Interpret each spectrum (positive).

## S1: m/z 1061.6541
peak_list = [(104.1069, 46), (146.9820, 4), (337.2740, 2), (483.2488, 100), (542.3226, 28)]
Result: Ion formula C52H100N2NaO14P2+; adduct and structure open. Likely class: Glycerophospholipids. (p = 0.91). Retention 417 s.
Peak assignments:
146.9820 C2H5NaO4P+
104.1069 C5H14NO+

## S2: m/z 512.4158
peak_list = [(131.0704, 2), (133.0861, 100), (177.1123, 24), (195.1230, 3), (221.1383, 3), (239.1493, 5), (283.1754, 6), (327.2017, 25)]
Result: Likely formula C26H54O8 ([M+NH4]+, ion C26H58NO8+). (p = 0.96). Retention 427 s.
Possible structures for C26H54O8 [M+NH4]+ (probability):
38% Dodecylheptaglycol, CCCCCCCCCCCCOCCOCCOCCOCCOCCOCCOCCO
4% CCCCCCCCCCC(C)OCCOCCOCCOCCOCCOCCOCCO (in silico)
4% CCCCCCCC(CCCC)OCCOCCOCCOCCOCCOCCOCCO
54% something else
Peak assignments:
327.2017 C14H31O8+ loss of C12H27N
283.1754 C12H27O7+
239.1493 C10H23O6+
177.1123 C8H17O4+
133.0861 C6H13O3+

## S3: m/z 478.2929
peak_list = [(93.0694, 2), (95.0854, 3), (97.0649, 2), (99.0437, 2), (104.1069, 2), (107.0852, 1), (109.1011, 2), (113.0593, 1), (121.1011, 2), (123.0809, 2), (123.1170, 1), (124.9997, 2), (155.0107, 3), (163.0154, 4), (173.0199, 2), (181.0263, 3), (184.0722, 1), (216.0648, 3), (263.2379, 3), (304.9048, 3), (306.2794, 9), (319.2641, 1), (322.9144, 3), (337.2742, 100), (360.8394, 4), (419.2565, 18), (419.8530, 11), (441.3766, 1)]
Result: [M+H]+ of LPE 18:2, C23H44NO7P (rule-based lipid annotation). Double-bond position and branching are not determined. Retention 433 s.
Peak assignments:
419.2565 C21H40O6P+ loss of C2H5NO
337.2742 C21H37O3+ loss of C2H8NO4P
306.2794 C20H36NO+ loss of C3H9O6P

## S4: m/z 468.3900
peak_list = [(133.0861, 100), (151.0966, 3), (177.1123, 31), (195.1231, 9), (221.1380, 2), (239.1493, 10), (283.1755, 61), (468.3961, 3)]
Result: Likely formula C24H50O7 ([M+NH4]+, ion C24H54NO7+). Likely class: Organooxygen compounds. (p = 0.96). Retention 434 s.
Possible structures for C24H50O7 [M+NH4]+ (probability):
30% Hexaethylene glycol monododecyl ether, CCCCCCCCCCCCOCCOCCOCCOCCOCCOCCO
7% CCCCCCCCCCC(C)OCCOCCOCCOCCOCCOCCO (in silico)
7% CC(C)CC(C)CC(CC(C)C)OCCOCCOCCOCCOCCOCCO
56% something else
Peak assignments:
283.1755 C12H27O7+ loss of C12H27N
239.1493 C10H23O6+
195.1231 C8H19O5+

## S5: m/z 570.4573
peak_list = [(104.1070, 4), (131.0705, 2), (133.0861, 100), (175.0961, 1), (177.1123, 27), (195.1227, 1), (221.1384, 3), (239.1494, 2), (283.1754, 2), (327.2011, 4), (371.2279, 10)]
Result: Likely formula C29H60O9 ([M+NH4]+, ion C29H64NO9+). Likely class: Organooxygen compounds. (p = 0.92). Retention 460 s.
Possible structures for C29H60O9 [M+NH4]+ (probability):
27% CCCCCCCCCCCC(C)OCCOCCOCCOCCOCCOCCOCCOCCO
18% CCCCCCCCCCCCCOCCOCCOCCOCCOCCOCCOCCOCCO
55% something else
Peak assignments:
371.2279 C16H35O9+ loss of C13H29N
177.1123 C8H17O4+
133.0861 C6H13O3+

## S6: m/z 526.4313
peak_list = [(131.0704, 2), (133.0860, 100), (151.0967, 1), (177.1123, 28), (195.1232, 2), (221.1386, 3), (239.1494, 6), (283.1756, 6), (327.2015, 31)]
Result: Likely formula C27H56O8 ([M+NH4]+, ion C27H60NO8+). Likely class: Organooxygen compounds. (p = 0.98). Retention 464 s.
Possible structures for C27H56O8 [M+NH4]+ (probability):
17% CCCCCCCCCCCCCOCCOCCOCCOCCOCCOCCOCCO
9% CCCCCCCCCCCC(C)OCCOCCOCCOCCOCCOCCOCCO (in silico)
74% something else
Peak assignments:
327.2015 C14H31O8+ loss of C13H29N
283.1756 C12H27O7+
239.1494 C10H23O6+

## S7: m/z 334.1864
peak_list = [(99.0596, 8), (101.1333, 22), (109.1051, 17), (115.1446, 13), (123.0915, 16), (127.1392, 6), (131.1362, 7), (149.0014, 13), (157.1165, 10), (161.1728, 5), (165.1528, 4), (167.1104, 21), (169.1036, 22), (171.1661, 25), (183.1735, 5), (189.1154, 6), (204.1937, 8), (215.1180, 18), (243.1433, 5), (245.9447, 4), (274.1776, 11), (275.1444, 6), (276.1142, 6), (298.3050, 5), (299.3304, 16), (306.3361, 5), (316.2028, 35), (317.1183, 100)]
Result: Unassigned. Retention 573 s.

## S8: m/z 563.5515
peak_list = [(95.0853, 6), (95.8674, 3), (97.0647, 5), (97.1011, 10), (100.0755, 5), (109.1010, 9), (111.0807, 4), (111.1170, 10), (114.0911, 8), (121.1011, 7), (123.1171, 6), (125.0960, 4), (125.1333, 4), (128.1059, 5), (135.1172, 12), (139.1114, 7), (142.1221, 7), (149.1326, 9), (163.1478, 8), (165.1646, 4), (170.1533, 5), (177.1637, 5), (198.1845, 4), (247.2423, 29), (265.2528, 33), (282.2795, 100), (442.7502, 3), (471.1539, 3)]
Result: Ion formula C36H71N2O2+; adduct and structure open. Likely class: Fatty Acyls. (p = 1.00). Retention 578 s.
Peak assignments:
282.2795 C18H36NO+
265.2528 C18H33O+
247.2423 C18H31+
198.1845 C12H24NO+
177.1637 C13H21+
170.1533 C10H20NO+
163.1478 C12H19+
149.1326 C11H17+
142.1221 C8H16NO+
139.1114 C9H15O+
135.1172 C10H15+
123.1171 C9H15+
121.1011 C9H13+
114.0911 C6H12NO+
111.1170 C8H15+
109.1010 C8H13+
100.0755 C5H10NO+
97.1011 C7H13+
97.0647 C6H9O+
95.0853 C7H11+

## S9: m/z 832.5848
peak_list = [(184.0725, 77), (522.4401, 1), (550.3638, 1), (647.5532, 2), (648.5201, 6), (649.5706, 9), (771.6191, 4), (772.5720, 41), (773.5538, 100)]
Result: PC 40:7, C48H82NO8P, [M+H]+; phosphatidylcholine by its class-specific fragments. Only the total of carbons and double bonds is known. Retention 1136 s.
Peak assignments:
649.5706 C41H78O3P+ loss of C7H5NO5
184.0725 C5H15NO4P+

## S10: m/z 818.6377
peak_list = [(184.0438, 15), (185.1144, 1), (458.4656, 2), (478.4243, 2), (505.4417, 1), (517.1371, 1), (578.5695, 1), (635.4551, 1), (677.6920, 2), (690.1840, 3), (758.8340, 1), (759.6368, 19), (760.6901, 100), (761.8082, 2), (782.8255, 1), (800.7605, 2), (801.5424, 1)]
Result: No annotation. Retention 1229 s.

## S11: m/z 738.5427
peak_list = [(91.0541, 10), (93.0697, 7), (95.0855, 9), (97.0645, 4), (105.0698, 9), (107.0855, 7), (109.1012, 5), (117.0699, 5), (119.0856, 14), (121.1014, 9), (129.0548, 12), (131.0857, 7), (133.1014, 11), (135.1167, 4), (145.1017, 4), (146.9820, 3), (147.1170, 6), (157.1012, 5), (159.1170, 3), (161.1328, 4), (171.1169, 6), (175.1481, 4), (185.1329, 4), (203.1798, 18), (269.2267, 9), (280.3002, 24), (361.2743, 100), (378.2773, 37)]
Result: Ion formula C42H77NO7P+; adduct and structure open. Likely class: Glycerophospholipids. (p = 1.00). Retention 1277 s.
Peak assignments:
378.2773 C19H41NO4P+
361.2743 C23H37O3+
280.3002 C19H38N+
269.2267 C20H29+
203.1798 C15H23+
171.1169 C13H15+
157.1012 C12H13+
147.1170 C11H15+
145.1017 C11H13+
135.1167 C10H15+
133.1014 C10H13+
131.0857 C10H11+
129.0548 C6H9O3+
121.1014 C9H13+
119.0856 C9H11+
117.0699 C9H9+
109.1012 C8H13+
107.0855 C8H11+
105.0698 C8H9+
95.0855 C7H11+
93.0697 C7H9+
91.0541 C7H7+

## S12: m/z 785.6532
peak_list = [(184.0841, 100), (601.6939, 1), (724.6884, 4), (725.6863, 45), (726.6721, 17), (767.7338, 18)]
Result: Ion formula C45H90N2O6P+; adduct and structure open. (p = 0.90). Retention 1359 s.
Peak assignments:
184.0841 C8H12N2O3+•

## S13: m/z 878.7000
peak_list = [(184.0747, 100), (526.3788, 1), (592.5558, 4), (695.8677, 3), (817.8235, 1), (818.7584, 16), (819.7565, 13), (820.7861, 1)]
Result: Level 3: PC O-44:5 | C52H96NO7P | [M+H]+. Retention 1445 s.

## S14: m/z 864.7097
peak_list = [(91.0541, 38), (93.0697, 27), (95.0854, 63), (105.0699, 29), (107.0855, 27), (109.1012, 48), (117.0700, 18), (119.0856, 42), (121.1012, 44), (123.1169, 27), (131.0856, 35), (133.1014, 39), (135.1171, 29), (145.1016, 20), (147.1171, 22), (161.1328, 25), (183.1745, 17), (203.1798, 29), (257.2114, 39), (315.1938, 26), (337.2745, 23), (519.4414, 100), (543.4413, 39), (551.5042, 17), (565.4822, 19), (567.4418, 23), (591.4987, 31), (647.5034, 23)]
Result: Lipid: TG 52:8 (C55H90O6, [M+NH4]+). Retention 1552 s.
Peak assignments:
647.5034 C43H67O4+
591.4987 C37H67O5+
567.4418 C37H59O4+
565.4822 C35H65O5+
551.5042 C35H67O4+
543.4413 C35H59O4+
519.4414 C33H59O4+
337.2745 C21H37O3+
257.2114 C15H29O3+
203.1798 C15H23+
183.1745 C12H23O+
161.1328 C12H17+
147.1171 C11H15+
145.1016 C11H13+
135.1171 C10H15+
133.1014 C10H13+
131.0856 C10H11+
123.1169 C9H15+
121.1012 C9H13+
119.0856 C9H11+
117.0700 C9H9+
109.1012 C8H13+
107.0855 C8H11+
105.0699 C8H9+
95.0854 C7H11+
93.0697 C7H9+
91.0541 C7H7+

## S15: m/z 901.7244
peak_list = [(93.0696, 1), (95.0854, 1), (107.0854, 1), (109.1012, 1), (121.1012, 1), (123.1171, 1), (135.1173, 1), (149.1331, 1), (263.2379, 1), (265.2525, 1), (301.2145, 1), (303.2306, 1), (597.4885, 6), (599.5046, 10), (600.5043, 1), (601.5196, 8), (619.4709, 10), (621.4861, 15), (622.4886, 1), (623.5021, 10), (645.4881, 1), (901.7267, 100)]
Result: Likely formula C57H98O6 ([M+Na]+, ion C57H98NaO6+). Likely class: Glycerolipids. (p = 0.98). Retention 1623 s.
Peak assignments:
901.7267 precursor
645.4881 C41H66NaO4+
601.5196 C39H69O4+
599.5046 C39H67O4+
597.4885 C39H65O4+
301.2145 C18H30NaO2+
265.2525 C18H33O+
263.2379 C18H31O+
135.1173 C10H15+
123.1171 C9H15+
121.1012 C9H13+
109.1012 C8H13+
107.0854 C8H11+
95.0854 C7H11+
93.0696 C7H9+

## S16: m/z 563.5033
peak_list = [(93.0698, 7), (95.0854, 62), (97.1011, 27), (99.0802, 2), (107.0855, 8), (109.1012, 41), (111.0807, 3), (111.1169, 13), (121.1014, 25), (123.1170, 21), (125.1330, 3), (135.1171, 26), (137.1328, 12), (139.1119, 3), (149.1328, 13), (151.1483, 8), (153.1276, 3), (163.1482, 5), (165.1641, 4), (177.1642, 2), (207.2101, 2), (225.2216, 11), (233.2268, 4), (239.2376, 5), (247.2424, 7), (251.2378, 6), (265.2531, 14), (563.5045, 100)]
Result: Ion formula C36H67O4+; adduct and structure open. Likely class: Glycerolipids. (p = 0.99). Retention 1684 s.
Peak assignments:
563.5045 precursor
265.2531 C18H33O+
251.2378 C17H31O+
247.2424 C18H31+
239.2376 C16H31O+
233.2268 C17H29+
225.2216 C15H29O+
165.1641 C12H21+
163.1482 C12H19+
153.1276 C10H17O+
151.1483 C11H19+
149.1328 C11H17+
139.1119 C9H15O+
137.1328 C10H17+
135.1171 C10H15+
125.1330 C9H17+
123.1170 C9H15+
121.1014 C9H13+
111.1169 C8H15+
111.0807 C7H11O+
109.1012 C8H13+
107.0855 C8H11+
97.1011 C7H13+
95.0854 C7H11+
93.0698 C7H9+

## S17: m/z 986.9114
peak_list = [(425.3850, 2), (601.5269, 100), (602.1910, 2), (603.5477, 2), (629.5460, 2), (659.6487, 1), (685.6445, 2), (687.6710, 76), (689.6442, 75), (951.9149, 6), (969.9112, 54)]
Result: Ion formula C63H120NO6+; adduct and structure open. Likely class: Glycerolipids. (p = 0.99). Retention 1836 s.
Peak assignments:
969.9112 C63H119NO5+•
689.6442 C45H85O4+

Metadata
MS platform: LTQ Velos ETD
Sample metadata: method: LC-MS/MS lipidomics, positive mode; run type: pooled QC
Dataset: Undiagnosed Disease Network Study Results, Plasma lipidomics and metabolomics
